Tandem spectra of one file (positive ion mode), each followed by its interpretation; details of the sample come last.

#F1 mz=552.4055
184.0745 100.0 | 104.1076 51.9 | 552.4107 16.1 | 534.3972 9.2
Fragments: 184.0745 C5H15NO4P+, 104.1076 C5H14NO+. lysophosphatidylcholine; LPC 20:0; C28H58NO7P; [M+H]+. RT 11.3 min.

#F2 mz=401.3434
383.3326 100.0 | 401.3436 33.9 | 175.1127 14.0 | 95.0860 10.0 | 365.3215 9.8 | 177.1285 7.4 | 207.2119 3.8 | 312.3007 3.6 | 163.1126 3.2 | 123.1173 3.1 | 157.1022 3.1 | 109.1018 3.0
Fragments: 383.3326 C27H43O+, 365.3215 C27H41+, 175.1127 C12H15O+, 95.0860 C7H11+. Ion formula C27H45O2+; adduct and structure open. RT 11.4 min.

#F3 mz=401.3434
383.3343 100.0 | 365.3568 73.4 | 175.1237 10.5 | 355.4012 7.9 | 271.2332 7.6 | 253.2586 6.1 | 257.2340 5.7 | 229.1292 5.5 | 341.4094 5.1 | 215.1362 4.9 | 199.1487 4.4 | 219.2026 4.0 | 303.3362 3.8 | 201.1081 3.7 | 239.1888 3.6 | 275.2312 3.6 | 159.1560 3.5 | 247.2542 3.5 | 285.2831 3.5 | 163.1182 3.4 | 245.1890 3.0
C27H45O2+; most likely C27H44O2 as [M+H]+. No structure assigned. RT 12.1 min.
Ranked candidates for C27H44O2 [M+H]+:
14% CC(C)CCCC(C)C1CCC2C3=C(CCC21C)C1(C)CCC(O)CC1CC3=O
8% cholesta-5,7-dien-3beta,4beta-diol, CC(C)CCCC(C)C1CCC2C3=CC=C4C(O)C(O)CCC4(C)C3CCC21C
8% cholesta-5,7-dien-3beta,24S-diol, CC(C)C(O)CCC(C)C1CCC2C3=CC=C4CC(O)CCC4(C)C3CCC21C
7% CC(C)CCCC(C)C1CCC2=C3C(=O)CC4CC(O)CCC4(C)C3CCC21C
6% CC(C)CCCC(C)C1CCC2C3=C(C(=O)CC21C)C1(C)CCC(O)CC1CC3
57% not listed

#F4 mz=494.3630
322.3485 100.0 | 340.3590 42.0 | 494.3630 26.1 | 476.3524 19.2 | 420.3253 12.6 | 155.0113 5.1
Fragment formulas: 340.3590 C22H46NO+, 322.3485 C22H44N+. Lipid LPE O-20:1 (C25H52NO6P, [M+H]+); chains and positions are not fixed. RT 12.5 min.

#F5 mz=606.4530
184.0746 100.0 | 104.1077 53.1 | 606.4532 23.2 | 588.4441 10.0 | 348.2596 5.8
Fragment formulas: 184.0746 C5H15NO4P+, 104.1077 C5H14NO+. LPC 24:1, C32H64NO7P, [M+H]+; lysophosphatidylcholine by its class-specific fragments. The chain is known only by its carbons and double bonds. RT 13.6 min.

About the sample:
Organism or sample type: Homo sapiens
Instrument: LTQ Orbitrap Velos
Strain: HEK293T
Time: 48 h
Material: cells
Title: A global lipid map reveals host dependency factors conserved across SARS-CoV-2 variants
